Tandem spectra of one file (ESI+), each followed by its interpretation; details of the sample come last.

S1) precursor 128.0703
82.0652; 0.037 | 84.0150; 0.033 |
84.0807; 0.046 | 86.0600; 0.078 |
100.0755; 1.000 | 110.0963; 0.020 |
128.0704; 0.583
Ion formula C6H10NO2+; adduct and structure open. (p = 1.00). Eluted at 4.2 min.

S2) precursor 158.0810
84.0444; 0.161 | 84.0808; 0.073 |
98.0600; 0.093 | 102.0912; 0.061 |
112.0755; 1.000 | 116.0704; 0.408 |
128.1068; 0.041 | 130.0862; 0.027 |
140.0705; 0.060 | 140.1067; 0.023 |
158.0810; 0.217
C7H12NO3+; most likely C7H11NO3 as [M+H]+. No structure assigned. (p = 0.93). Eluted at 4.5 min.
Ranked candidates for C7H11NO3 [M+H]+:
  N-acetylproline, CC(=O)N1CCCC1C(=O)O 17%
  none of these 83%

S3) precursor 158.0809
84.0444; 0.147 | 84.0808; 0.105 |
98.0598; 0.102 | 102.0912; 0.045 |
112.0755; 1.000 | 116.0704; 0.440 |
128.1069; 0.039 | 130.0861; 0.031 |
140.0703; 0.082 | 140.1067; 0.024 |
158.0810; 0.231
Main product ions: 116.0704 C5H10NO2+, 112.0755 C6H10NO+, 84.0808 C5H10N+, 84.0444 C4H6NO+. C7H12NO3+; most likely C7H11NO3 as [M+H]+. No structure assigned. (p = 0.93). Eluted at 4.6 min.
Ranked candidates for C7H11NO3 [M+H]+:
  N-acetylproline, CC(=O)N1CCCC1C(=O)O 17%
  none of these 83%

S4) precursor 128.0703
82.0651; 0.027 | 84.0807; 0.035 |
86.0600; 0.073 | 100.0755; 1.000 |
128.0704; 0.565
Peaks explained: 100.0755 C5H10NO+, 86.0600 C4H8NO+. Ion formula C6H10NO2+; adduct and structure open. (p = 1.00). Eluted at 4.6 min.

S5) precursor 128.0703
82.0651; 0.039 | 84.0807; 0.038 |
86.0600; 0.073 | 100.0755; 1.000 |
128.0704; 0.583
Ion formula C6H10NO2+; adduct and structure open. (p = 1.00). Eluted at 4.5 min.

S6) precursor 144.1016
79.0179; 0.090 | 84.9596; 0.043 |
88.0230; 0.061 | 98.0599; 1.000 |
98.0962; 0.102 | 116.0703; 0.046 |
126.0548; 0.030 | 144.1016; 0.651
Fragments: 98.0962 C6H12N+, 98.0599 C5H8NO+. Ion formula C7H14NO2+; adduct and structure open. (p = 1.00). Eluted at 4.9 min.

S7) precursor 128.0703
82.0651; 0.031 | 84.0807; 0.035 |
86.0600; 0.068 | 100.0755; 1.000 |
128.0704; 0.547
Ion formula C6H10NO2+; adduct and structure open. (p = 1.00). Eluted at 4.8 min.

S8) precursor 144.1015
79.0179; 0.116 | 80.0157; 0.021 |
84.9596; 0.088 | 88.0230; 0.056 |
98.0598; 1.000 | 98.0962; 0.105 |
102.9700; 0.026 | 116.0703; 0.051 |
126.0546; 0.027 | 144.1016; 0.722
Ion formula C7H14NO2+; adduct and structure open. (p = 1.00). Eluted at 4.3 min.

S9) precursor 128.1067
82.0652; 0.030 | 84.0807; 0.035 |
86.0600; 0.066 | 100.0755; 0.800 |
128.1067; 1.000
Fragments: 100.0755 C5H10NO+, 86.0600 C4H8NO+, 84.0807 C5H10N+. Ion formula C7H14NO+; adduct and structure open. (p = 1.00). Eluted at 4.6 min.

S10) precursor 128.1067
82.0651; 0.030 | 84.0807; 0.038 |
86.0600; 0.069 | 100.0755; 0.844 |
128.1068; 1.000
Peaks explained: 100.0755 C5H10NO+, 86.0600 C4H8NO+, 84.0807 C5H10N+. Ion formula C7H14NO+; adduct and structure open. (p = 1.00). Eluted at 4.7 min.

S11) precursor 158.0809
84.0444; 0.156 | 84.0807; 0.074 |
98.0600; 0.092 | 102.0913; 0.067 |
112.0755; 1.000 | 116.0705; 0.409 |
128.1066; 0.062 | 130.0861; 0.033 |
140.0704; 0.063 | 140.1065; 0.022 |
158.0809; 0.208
C7H12NO3+; most likely C7H11NO3 as [M+H]+. No structure assigned. (p = 0.93). Eluted at 4.7 min.
Ranked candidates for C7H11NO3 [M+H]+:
  N-acetylproline, CC(=O)N1CCCC1C(=O)O 17%
  none of these 83%

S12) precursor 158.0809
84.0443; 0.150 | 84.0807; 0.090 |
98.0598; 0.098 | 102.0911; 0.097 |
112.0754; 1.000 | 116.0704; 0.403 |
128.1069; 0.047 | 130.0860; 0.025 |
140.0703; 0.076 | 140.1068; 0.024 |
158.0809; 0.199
C7H12NO3+; most likely C7H11NO3 as [M+H]+. No structure assigned. (p = 0.93). Eluted at 4.2 min.
Ranked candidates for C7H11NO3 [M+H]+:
  N-acetylproline, CC(=O)N1CCCC1C(=O)O 17%
  none of these 83%

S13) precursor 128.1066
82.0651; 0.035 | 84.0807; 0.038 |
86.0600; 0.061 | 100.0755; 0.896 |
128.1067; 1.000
Ion formula C7H14NO+; adduct and structure open. (p = 1.00). Eluted at 4.4 min.

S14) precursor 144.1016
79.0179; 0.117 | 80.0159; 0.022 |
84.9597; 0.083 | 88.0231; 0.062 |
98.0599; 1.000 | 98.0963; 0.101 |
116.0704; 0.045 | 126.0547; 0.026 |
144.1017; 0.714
Ion formula C7H14NO2+; adduct and structure open. (p = 1.00). Eluted at 4.5 min.

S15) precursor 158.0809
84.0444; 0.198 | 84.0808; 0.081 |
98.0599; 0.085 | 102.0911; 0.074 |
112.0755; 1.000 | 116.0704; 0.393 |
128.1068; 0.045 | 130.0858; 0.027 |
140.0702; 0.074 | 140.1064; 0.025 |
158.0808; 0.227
C7H12NO3+; most likely C7H11NO3 as [M+H]+. No structure assigned. (p = 0.93). Eluted at 4.3 min.
Ranked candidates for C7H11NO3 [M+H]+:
  N-acetylproline, CC(=O)N1CCCC1C(=O)O 17%
  none of these 83%

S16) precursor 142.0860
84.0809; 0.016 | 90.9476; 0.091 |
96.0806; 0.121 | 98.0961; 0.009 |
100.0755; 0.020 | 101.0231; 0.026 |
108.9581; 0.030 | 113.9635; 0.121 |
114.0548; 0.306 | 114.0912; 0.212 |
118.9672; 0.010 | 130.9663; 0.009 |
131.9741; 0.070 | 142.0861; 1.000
Fragments: 114.0912 C6H12NO+, 114.0548 C5H8NO2+. Ion formula C7H12NO2+; adduct and structure open. (p = 1.00). Eluted at 4.9 min.

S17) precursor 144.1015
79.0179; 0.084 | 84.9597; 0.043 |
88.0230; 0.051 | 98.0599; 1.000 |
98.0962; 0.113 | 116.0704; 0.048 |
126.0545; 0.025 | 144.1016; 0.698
Ion formula C7H14NO2+; adduct and structure open. (p = 1.00). Eluted at 5.0 min.

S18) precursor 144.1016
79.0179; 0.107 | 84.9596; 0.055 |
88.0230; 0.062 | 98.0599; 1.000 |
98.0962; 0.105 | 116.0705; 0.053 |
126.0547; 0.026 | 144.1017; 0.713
Ion formula C7H14NO2+; adduct and structure open. (p = 1.00). Eluted at 4.6 min.

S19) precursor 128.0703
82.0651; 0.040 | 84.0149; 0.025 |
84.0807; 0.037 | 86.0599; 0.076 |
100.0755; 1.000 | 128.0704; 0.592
Ion formula C6H10NO2+; adduct and structure open. (p = 1.00). Eluted at 4.4 min.

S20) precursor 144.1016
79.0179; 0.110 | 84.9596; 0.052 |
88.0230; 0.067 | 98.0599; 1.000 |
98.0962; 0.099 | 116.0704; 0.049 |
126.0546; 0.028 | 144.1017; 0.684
Main product ions: 116.0704 C5H10NO2+, 98.0962 C6H12N+, 98.0599 C5H8NO+, 79.0179 C5H3O+. Ion formula C7H14NO2+; adduct and structure open. (p = 1.00). Eluted at 4.7 min.

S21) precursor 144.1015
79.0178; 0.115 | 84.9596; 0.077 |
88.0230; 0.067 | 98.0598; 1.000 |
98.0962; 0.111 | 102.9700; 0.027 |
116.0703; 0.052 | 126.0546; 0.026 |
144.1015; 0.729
Ion formula C7H14NO2+; adduct and structure open. (p = 1.00). Eluted at 4.4 min.

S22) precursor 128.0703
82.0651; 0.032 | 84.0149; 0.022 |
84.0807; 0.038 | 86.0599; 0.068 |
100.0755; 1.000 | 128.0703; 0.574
Peaks explained: 100.0755 C5H10NO+, 86.0599 C4H8NO+. Ion formula C6H10NO2+; adduct and structure open. (p = 1.00). Eluted at 4.3 min.

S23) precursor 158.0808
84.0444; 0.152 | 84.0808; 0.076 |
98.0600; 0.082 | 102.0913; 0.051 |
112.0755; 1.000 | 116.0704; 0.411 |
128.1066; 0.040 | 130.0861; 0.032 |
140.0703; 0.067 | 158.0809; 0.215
Ion formula C7H12NO3+; adduct and structure open. (p = 1.00). Eluted at 5.0 min.
Ranked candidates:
  2-(ethylamino)pentanedioic acid, CCNC(CCC(=O)O)C(=O)O as [M+H-H2O]+ 10%
  1-ethyl-5-oxopyrrolidine-2-carboxylic acid, CCN1C(=O)CCC1C(=O)O as [M+H]+ 6%
  none of these 84%

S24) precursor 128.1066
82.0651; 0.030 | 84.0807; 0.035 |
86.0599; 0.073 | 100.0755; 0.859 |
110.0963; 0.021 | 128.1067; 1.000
Fragments: 100.0755 C5H10NO+, 86.0599 C4H8NO+, 84.0807 C5H10N+. Ion formula C7H14NO+; adduct and structure open. (p = 1.00). Eluted at 4.3 min.

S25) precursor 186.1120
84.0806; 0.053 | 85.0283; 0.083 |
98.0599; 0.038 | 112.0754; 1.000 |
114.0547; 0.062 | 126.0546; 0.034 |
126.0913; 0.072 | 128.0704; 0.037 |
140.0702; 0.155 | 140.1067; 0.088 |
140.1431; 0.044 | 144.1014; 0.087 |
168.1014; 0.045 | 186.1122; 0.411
Ion formula C9H16NO3+; adduct and structure open. (p = 1.00). Eluted at 4.8 min.

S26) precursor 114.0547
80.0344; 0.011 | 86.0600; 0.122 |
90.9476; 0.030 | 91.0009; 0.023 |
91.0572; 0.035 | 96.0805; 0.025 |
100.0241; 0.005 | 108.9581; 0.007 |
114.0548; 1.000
Ion formula C5H8NO2+; adduct and structure open. May be an in-source fragment. (p = 0.97). Eluted at 4.9 min.

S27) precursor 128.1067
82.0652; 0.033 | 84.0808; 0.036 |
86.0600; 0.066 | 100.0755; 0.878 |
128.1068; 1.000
Ion formula C7H14NO+; adduct and structure open. (p = 1.00). Eluted at 4.5 min.

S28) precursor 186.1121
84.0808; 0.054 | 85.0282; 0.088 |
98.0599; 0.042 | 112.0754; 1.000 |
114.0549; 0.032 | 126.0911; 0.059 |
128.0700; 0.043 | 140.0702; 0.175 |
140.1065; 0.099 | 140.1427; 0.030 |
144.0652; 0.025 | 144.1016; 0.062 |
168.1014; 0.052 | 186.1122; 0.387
Peaks explained: 144.1016 C7H14NO2+, 140.1065 C8H14NO+, 140.0702 C7H10NO2+, 126.0911 C7H12NO+, 112.0754 C6H10NO+, 85.0282 C4H5O2+. Ion formula C9H16NO3+; adduct and structure open. (p = 1.00). Eluted at 5.0 min.

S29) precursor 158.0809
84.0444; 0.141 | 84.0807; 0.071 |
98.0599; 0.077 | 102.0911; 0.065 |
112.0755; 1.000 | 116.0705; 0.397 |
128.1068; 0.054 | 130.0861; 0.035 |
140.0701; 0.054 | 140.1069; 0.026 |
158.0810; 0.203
C7H12NO3+; most likely C7H11NO3 as [M+H]+. No structure assigned. (p = 0.93). Eluted at 4.9 min.
Ranked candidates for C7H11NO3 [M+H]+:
  N-acetylproline, CC(=O)N1CCCC1C(=O)O 17%
  none of these 83%

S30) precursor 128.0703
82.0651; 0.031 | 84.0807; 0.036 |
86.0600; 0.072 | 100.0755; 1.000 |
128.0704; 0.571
Assigned ions: 100.0755 C5H10NO+, 86.0600 C4H8NO+. Ion formula C6H10NO2+; adduct and structure open. (p = 1.00). Eluted at 4.9 min.

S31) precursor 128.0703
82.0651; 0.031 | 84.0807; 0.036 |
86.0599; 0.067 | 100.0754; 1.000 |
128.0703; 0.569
Assigned ions: 100.0754 C5H10NO+, 86.0599 C4H8NO+. Ion formula C6H10NO2+; adduct and structure open. (p = 1.00). Eluted at 5.0 min.

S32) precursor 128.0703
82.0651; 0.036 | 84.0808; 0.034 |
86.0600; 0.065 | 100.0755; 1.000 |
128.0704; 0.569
Ion formula C6H10NO2+; adduct and structure open. (p = 1.00). Eluted at 4.7 min.

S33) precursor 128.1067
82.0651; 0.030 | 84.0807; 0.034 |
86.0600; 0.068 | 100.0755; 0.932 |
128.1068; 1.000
Ion formula C7H14NO+; adduct and structure open. (p = 1.00). Eluted at 4.8 min.

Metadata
Acquired on: Q Exactive
Run type: standard
Extract: methanol-water (1:1)
Method: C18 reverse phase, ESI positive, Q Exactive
Material: wine stain extract
Dataset: phase2 1000 teeth
MassIVE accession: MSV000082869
